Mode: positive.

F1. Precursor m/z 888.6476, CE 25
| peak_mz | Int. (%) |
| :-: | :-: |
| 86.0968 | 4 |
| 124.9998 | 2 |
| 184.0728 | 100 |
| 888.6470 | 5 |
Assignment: Lipid PC 44:7 (C52H90NO8P, [M+H]+); chains and positions are not fixed. RT 10.7 min.
Peaks: 888.6470 = C52H91NO8P+ (precursor) | 184.0728 = C5H15NO4P+

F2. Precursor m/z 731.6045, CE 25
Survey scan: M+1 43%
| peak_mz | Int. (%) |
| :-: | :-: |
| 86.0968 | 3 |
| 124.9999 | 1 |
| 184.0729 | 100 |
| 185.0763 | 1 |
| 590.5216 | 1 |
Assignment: Level 3: SM 36:1;O2 | C41H83N2O6P | [M+H]+. RT 10.5 min.
Peaks: 184.0729 = C5H15NO4P+

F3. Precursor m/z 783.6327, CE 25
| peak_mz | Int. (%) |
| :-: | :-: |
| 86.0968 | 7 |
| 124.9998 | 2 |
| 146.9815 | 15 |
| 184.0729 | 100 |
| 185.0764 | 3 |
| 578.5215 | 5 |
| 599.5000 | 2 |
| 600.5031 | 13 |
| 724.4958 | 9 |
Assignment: C45H88N2O6P+; most likely C45H87N2O6P as [M+H]+. No structure assigned. Class: Sphingolipids. RT 10.6 min.
Peaks: 184.0729 = C5H15NO4P+ | 86.0968 = C5H12N+

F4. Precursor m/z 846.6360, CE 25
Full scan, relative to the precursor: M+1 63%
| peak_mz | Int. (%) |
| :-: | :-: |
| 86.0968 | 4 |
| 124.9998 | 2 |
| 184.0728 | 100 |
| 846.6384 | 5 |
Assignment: C50H89NO7P+; most likely C50H88NO7P as [M+H]+. No structure assigned. Class: Glycerophospholipids. RT 10.6 min.
Peaks: 846.6384 = C50H89NO7P+ (precursor) | 184.0728 = C5H15NO4P+

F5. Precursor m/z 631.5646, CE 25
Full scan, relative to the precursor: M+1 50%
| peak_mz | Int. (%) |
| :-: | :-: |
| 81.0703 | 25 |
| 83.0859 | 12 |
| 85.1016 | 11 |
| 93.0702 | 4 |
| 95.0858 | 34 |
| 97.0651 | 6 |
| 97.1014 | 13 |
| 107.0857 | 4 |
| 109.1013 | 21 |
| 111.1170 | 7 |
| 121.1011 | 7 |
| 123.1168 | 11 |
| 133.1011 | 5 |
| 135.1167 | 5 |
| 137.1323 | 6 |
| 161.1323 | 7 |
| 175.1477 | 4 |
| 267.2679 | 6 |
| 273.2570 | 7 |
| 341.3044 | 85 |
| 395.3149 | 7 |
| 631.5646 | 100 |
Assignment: Composition C41H75O4+; not identified further. Class: Glycerolipids. RT 10.8 min.
Peaks: 631.5646 = C41H75O4+ (precursor) | 395.3149 = C24H43O4+ | 341.3044 = C21H41O3+ | 273.2570 = C20H33+ | 267.2679 = C18H35O+ | 175.1477 = C13H19+ | 161.1323 = C12H17+ | 137.1323 = C10H17+ | 135.1167 = C10H15+ | 133.1011 = C10H13+ | 123.1168 = C9H15+ | 121.1011 = C9H13+ | 111.1170 = C8H15+ | 109.1013 = C8H13+ | 107.0857 = C8H11+ | 97.1014 = C7H13+ | 97.0651 = C6H9O+ | 95.0858 = C7H11+ | 93.0702 = C7H9+ | 85.1016 = C6H13+ | 83.0859 = C6H11+ | 81.0703 = C6H9+

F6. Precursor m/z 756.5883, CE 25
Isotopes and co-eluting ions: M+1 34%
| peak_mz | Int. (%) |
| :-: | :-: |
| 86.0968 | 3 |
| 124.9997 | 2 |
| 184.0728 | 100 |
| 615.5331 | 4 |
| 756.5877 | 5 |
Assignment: Tentative composition C43H83NO7P+. RT 10.7 min.
Peaks: 756.5877 = C43H83NO7P+ (precursor) | 184.0728 = C5H15NO4P+

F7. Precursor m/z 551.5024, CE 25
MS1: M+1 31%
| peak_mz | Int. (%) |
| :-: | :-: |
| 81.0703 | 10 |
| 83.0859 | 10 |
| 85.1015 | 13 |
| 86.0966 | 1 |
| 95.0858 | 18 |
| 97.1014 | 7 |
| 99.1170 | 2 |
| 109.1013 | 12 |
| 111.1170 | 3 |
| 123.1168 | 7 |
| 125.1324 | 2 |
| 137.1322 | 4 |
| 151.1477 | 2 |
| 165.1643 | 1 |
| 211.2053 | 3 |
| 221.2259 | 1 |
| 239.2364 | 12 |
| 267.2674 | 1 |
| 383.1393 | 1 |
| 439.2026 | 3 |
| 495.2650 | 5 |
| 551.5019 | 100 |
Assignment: Composition C35H67O4+; not identified further. RT 10.8 min.
Peaks: 551.5019 = C35H67O4+ (precursor) | 267.2674 = C18H35O+ | 239.2364 = C16H31O+ | 221.2259 = C16H29+ | 211.2053 = C14H27O+ | 165.1643 = C12H21+ | 151.1477 = C11H19+ | 137.1322 = C10H17+ | 125.1324 = C9H17+ | 123.1168 = C9H15+ | 111.1170 = C8H15+ | 109.1013 = C8H13+ | 99.1170 = C7H15+ | 97.1014 = C7H13+ | 95.0858 = C7H11+ | 85.1015 = C6H13+ | 83.0859 = C6H11+ | 81.0703 = C6H9+

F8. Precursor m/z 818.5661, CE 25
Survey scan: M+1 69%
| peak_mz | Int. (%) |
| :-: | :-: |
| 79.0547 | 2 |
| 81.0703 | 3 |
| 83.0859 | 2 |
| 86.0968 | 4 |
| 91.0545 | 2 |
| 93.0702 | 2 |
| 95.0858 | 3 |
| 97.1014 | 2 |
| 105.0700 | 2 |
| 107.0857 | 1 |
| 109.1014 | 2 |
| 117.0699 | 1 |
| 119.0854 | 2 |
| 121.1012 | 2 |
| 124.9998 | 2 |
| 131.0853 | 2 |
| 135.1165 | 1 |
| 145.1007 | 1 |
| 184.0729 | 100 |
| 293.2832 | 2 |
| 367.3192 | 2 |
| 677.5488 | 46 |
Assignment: Composition C47H81NO8P+; not identified further. Class: Glycerophospholipids. RT 10.7 min.
Peaks: 184.0729 = C5H15NO4P+

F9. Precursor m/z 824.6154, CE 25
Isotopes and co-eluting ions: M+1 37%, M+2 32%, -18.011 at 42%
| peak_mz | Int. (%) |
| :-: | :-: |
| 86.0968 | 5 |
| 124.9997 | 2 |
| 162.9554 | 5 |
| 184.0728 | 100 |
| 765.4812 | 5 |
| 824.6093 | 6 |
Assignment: Composition C47H87NO8P+; not identified further. Class: Glycerophospholipids. RT 10.7 min.
Peaks: 824.6093 = C47H87NO8P+ (precursor) | 184.0728 = C5H15NO4P+ | 86.0968 = C5H12N+

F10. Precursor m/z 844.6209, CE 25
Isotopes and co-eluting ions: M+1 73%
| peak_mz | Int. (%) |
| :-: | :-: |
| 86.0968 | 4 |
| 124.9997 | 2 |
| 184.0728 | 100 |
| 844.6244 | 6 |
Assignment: C50H87NO7P+; most likely C50H86NO7P as [M+H]+. No structure assigned. Class: Glycerophospholipids. RT 10.8 min.
Peaks: 844.6244 = C50H87NO7P+ (precursor) | 184.0728 = C5H15NO4P+

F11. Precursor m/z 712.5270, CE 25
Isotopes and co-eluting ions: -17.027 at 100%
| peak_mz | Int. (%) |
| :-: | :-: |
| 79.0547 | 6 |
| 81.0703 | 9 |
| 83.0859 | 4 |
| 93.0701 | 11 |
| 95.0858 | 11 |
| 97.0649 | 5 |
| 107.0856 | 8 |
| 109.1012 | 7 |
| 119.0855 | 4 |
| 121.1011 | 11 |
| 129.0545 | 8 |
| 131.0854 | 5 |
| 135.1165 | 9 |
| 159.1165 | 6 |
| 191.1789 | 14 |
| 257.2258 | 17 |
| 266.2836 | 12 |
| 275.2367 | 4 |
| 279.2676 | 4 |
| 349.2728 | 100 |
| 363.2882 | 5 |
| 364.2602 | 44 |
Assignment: Composition C40H75NO7P+; not identified further. RT 10.7 min.
Peaks: 364.2602 = C18H39NO4P+ | 349.2728 = C22H37O3+ | 266.2836 = C18H36N+ | 257.2258 = C19H29+ | 191.1789 = C14H23+ | 159.1165 = C12H15+ | 135.1165 = C10H15+ | 131.0854 = C10H11+ | 129.0545 = C6H9O3+ | 121.1011 = C9H13+ | 119.0855 = C9H11+ | 109.1012 = C8H13+ | 107.0856 = C8H11+ | 97.0649 = C6H9O+ | 95.0858 = C7H11+ | 93.0701 = C7H9+ | 83.0859 = C6H11+ | 81.0703 = C6H9+ | 79.0547 = C6H7+

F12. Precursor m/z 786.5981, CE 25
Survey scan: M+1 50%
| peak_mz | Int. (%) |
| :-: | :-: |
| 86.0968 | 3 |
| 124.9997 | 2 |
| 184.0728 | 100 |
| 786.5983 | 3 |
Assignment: Composition C44H85NO8P+; not identified further. Class: Glycerophospholipids. RT 10.6 min.
Peaks: 786.5983 = C44H85NO8P+ (precursor) | 184.0728 = C5H15NO4P+

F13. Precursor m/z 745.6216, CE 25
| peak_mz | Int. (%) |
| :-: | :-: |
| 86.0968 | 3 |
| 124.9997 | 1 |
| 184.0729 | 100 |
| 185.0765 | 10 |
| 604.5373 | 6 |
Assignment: Lipid SM 37:1;O2 (C42H85N2O6P, [M+H]+); chains and positions are not fixed. RT 10.8 min.
Peaks: 184.0729 = C5H15NO4P+

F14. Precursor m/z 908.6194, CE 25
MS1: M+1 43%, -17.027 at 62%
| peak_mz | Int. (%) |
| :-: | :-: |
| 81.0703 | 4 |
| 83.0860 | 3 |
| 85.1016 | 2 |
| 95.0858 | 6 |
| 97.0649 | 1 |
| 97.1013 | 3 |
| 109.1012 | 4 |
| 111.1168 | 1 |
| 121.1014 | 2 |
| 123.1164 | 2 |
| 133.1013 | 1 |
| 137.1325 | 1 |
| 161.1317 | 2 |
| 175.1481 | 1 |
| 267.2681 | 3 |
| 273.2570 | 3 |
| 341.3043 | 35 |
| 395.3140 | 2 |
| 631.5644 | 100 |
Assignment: Level 3: PI 38:2 | C47H87O13P | [M+NH4]+. RT 10.8 min.
Peaks: 631.5644 = C41H75O4+ | 341.3043 = C21H41O3+ | 95.0858 = C7H11+ | 81.0703 = C6H9+

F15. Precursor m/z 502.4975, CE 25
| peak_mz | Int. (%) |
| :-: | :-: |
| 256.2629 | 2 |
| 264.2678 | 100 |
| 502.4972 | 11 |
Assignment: Lipid Cer 34:1;O2 (C34H67NO3, [M+H-2H2O]+); chains and positions are not fixed. RT 10.7 min.
Peaks: 502.4972 = C34H64NO+ (precursor) | 264.2678 = C18H34N+

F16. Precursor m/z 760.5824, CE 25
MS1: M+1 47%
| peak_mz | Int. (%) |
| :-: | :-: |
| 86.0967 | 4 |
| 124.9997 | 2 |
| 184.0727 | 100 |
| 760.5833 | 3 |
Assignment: C42H83NO8P+; most likely C42H82NO8P as [M+H]+. No structure assigned. Class: Glycerophospholipids. RT 10.5 min.
Peaks: 760.5833 = C42H83NO8P+ (precursor) | 184.0727 = C5H15NO4P+

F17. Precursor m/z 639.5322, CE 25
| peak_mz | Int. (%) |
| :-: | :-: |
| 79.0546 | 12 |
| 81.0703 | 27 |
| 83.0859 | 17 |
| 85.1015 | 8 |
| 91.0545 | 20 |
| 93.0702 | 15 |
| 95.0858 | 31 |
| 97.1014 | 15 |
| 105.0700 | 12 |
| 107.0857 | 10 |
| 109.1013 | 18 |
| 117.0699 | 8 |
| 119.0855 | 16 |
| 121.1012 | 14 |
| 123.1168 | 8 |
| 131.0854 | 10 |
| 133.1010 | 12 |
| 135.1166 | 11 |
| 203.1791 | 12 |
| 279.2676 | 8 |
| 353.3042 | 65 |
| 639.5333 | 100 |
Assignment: Tentative composition C42H71O4+. RT 10.5 min.
Peaks: 639.5333 = C42H71O4+ (precursor) | 353.3042 = C22H41O3+ | 279.2676 = C19H35O+ | 203.1791 = C15H23+ | 135.1166 = C10H15+ | 133.1010 = C10H13+ | 131.0854 = C10H11+ | 123.1168 = C9H15+ | 121.1012 = C9H13+ | 119.0855 = C9H11+ | 117.0699 = C9H9+ | 109.1013 = C8H13+ | 107.0857 = C8H11+ | 105.0700 = C8H9+ | 97.1014 = C7H13+ | 95.0858 = C7H11+ | 93.0702 = C7H9+ | 91.0545 = C7H7+ | 85.1015 = C6H13+ | 83.0859 = C6H11+ | 81.0703 = C6H9+ | 79.0546 = C6H7+

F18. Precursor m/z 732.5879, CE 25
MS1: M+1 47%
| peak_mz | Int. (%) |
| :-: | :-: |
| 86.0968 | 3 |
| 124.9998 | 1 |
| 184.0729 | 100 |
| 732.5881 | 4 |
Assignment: C41H83NO7P+; most likely C41H82NO7P as [M+H]+. No structure assigned. RT 10.7 min.
Peaks: 732.5881 = C41H83NO7P+ (precursor) | 184.0729 = C5H15NO4P+

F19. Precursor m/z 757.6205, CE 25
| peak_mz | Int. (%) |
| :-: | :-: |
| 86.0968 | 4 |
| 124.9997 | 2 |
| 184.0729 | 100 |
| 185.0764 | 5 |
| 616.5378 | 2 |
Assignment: C43H86N2O6P+; most likely C43H85N2O6P as [M+H]+. No structure assigned. Class: Sphingolipids. RT 10.6 min.
Peaks: 184.0729 = C5H15NO4P+

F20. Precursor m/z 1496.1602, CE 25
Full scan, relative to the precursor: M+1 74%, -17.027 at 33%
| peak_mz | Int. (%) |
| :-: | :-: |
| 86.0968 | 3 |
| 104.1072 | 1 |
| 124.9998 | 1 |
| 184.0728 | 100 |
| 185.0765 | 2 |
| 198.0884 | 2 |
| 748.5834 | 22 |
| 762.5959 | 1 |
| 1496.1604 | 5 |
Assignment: Lipid PC 33:0 (C41H82NO8P, [2M+H]+); chains and positions are not fixed. This ion alone may not settle the call. RT 10.8 min.
Peaks: 1496.1604 = C82H165N2O16P2+ (precursor) | 184.0728 = C5H15NO4P+

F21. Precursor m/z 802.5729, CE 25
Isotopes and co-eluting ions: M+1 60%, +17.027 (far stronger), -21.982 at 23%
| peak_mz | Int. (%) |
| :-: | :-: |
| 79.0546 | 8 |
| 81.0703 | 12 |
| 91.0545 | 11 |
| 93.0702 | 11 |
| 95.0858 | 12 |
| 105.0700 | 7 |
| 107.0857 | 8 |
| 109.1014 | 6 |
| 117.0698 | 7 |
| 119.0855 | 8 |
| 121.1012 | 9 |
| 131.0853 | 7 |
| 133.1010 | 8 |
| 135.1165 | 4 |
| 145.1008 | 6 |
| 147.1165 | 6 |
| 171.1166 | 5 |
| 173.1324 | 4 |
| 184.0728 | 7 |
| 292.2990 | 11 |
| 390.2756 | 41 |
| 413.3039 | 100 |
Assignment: Composition C47H81NO7P+; not identified further. RT 10.8 min.
Peaks: 413.3039 = C20H46O6P+ | 390.2756 = C24H38O4+• | 184.0728 = C5H15NO4P+ | 173.1324 = C13H17+ | 171.1166 = C13H15+ | 147.1165 = C11H15+ | 145.1008 = C11H13+ | 135.1165 = C10H15+ | 133.1010 = C10H13+ | 131.0853 = C10H11+ | 121.1012 = C9H13+ | 119.0855 = C9H11+ | 117.0698 = C9H9+ | 109.1014 = C8H13+ | 107.0857 = C8H11+ | 105.0700 = C8H9+ | 95.0858 = C7H11+ | 93.0702 = C7H9+ | 91.0545 = C7H7+ | 81.0703 = C6H9+ | 79.0546 = C6H7+

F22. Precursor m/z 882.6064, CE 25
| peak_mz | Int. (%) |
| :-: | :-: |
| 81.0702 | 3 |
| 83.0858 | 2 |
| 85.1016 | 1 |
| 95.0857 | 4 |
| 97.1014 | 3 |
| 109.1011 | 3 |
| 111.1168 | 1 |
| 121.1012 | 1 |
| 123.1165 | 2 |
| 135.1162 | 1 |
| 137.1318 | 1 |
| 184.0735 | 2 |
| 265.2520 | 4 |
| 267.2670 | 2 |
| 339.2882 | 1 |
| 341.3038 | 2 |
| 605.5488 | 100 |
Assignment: [M+NH4]+ of PI 36:1, C45H85O13P (rule-based lipid annotation). RT 10.5 min.
Peaks: 605.5488 = C39H73O4+

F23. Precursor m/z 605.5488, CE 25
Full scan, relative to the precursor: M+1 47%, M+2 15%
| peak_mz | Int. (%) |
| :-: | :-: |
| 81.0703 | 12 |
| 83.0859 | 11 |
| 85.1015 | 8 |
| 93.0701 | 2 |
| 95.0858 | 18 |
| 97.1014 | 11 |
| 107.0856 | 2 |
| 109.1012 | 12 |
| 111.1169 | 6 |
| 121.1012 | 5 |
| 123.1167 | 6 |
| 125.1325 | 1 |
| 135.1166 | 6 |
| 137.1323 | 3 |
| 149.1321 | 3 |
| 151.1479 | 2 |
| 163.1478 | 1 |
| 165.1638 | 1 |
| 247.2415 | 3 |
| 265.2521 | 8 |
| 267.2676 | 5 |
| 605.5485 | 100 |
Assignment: Composition C39H73O4+; not identified further. Class: Glycerolipids. RT 10.7 min.
Peaks: 605.5485 = C39H73O4+ (precursor) | 267.2676 = C18H35O+ | 265.2521 = C18H33O+ | 247.2415 = C18H31+ | 165.1638 = C12H21+ | 163.1478 = C12H19+ | 151.1479 = C11H19+ | 149.1321 = C11H17+ | 137.1323 = C10H17+ | 135.1166 = C10H15+ | 125.1325 = C9H17+ | 123.1167 = C9H15+ | 121.1012 = C9H13+ | 111.1169 = C8H15+ | 109.1012 = C8H13+ | 107.0856 = C8H11+ | 97.1014 = C7H13+ | 95.0858 = C7H11+ | 93.0701 = C7H9+ | 85.1015 = C6H13+ | 83.0859 = C6H11+ | 81.0703 = C6H9+

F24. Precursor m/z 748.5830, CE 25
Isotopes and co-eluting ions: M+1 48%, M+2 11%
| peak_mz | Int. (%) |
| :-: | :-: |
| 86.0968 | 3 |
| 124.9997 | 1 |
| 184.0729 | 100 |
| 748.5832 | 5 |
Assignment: C41H83NO8P+; most likely C41H82NO8P as [M+H]+. No structure assigned. Class: Glycerophospholipids. RT 10.8 min.
Peaks: 748.5832 = C41H83NO8P+ (precursor) | 184.0729 = C5H15NO4P+

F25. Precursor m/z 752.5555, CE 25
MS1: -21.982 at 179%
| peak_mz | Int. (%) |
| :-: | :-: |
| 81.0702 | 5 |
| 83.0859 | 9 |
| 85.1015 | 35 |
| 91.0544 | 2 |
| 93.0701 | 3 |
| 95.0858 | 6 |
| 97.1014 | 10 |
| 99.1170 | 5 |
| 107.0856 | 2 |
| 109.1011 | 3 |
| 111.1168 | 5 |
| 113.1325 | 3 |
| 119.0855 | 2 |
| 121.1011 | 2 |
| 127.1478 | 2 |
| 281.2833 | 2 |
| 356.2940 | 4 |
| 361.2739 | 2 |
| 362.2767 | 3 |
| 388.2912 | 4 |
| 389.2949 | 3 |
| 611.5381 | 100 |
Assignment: Composition C43H79NO7P+; not identified further. Class: Glycerophospholipids. RT 10.6 min.
Peaks: 611.5381 = C41H71O3+ | 356.2940 = C24H38NO+ | 111.1168 = C8H15+ | 99.1170 = C7H15+ | 97.1014 = C7H13+ | 95.0858 = C7H11+ | 85.1015 = C6H13+ | 83.0859 = C6H11+ | 81.0702 = C6H9+

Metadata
Sample origin: Homo sapiens
Mass spectrometer: ABI Sciex 6600 TripleTOF
Material: Cultured cells
Genotype: circLARP2 knockout
Strain: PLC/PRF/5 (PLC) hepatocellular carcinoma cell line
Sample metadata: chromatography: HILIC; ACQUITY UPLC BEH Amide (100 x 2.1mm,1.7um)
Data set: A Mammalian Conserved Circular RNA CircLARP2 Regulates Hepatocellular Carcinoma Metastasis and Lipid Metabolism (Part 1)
